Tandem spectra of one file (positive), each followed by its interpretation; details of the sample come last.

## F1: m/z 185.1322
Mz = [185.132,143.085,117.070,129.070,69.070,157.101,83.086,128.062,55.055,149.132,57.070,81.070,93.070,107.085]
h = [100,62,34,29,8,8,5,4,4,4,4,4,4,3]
annotation = ["precursor","C11H11+","C9H9+","C10H9+","C5H9+","C12H13+","C6H11+","","C4H7+","","C4H9+","C6H9+","C7H9+","C8H11+"]
Result: Ion formula C14H17+; adduct and structure open. RT 394 s.

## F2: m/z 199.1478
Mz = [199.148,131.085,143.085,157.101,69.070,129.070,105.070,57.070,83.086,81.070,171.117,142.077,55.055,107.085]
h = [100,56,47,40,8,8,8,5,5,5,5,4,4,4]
annotation = ["precursor","C10H11+","C11H11+","C12H13+","C5H9+","C10H9+","C8H9+","C4H9+","C6H11+","C6H9+","C13H15+","","C4H7+","C8H11+"]
Result: Ion formula C15H19+; adduct and structure open. RT 395 s.

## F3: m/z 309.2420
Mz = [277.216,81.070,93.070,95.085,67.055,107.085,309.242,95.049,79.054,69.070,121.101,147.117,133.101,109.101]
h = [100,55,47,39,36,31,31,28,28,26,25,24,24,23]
annotation = ["C18H29O2+","C6H9+","C7H9+","C7H11+","C5H7+","C8H11+","precursor","C6H7O+","C6H7+","C5H9+","","C11H15+","","C8H13+"]
Result: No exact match. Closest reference: FA 18:3;O ([M+H]+ 295.2268), shifted by +14.0157 (+CH2). So [M+H]+ of C19H32O3. Probably one more CH2 (methylated form or homolog); the site is not known. The formula is firmer than the structure. RT 395 s.

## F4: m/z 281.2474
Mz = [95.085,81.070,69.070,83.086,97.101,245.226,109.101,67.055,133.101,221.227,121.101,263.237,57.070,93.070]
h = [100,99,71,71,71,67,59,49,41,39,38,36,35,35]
annotation = ["C7H11+","C6H9+","C5H9+","C6H11+","C7H13+","C18H29+","C8H13+","C5H7+","","C16H29+","","C18H31O+","C4H9+","C7H9+"]
Result: Ion formula C18H33O2+; adduct and structure open. Likely class: Fatty Acyls. RT 395 s.

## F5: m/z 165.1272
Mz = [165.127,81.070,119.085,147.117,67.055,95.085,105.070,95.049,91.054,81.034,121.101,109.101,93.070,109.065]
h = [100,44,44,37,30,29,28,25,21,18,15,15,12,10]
annotation = ["precursor","C6H9+","C9H11+","C11H15+","C5H7+","C7H11+","C8H9+","C6H7O+","C7H7+","C5H5O+","","C8H13+","C7H9+","C7H9O+"]
Result: Ion formula C11H17O+; adduct and structure open. Likely class: Organooxygen compounds. RT 396 s.

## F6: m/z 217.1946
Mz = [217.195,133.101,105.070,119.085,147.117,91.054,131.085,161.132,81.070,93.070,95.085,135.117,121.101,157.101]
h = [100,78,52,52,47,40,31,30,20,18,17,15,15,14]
annotation = ["precursor","","C8H9+","C9H11+","C11H15+","C7H7+","C10H11+","C12H17+","C6H9+","C7H9+","C7H11+","C10H15+","",""]
Result: Ion formula C16H25+; adduct and structure open. RT 397 s.

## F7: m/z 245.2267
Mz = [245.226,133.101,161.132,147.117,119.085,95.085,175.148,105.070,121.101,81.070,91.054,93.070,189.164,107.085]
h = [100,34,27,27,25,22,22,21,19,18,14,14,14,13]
annotation = ["precursor","","C12H17+","C11H15+","C9H11+","C7H11+","C13H19+","C8H9+","","C6H9+","C7H7+","C7H9+","C14H21+","C8H11+"]
Result: Ion formula C18H29+; adduct and structure open. RT 398 s.

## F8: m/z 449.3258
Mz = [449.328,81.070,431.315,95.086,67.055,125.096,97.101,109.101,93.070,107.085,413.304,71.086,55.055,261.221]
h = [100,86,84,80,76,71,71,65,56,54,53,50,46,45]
annotation = ["precursor","C6H9+","C27H43O4+","C7H11+","C5H7+","C8H13O+","C7H13+","C8H13+","C7H9+","C8H11+","C27H41O3+","C5H11+","C4H7+","C18H29O+"]
Result: Ion formula probably C27H45O5+. RT 400 s.

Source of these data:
Source given for the study: environmental samples
Mass spectrometer: Q Exactive
Preparation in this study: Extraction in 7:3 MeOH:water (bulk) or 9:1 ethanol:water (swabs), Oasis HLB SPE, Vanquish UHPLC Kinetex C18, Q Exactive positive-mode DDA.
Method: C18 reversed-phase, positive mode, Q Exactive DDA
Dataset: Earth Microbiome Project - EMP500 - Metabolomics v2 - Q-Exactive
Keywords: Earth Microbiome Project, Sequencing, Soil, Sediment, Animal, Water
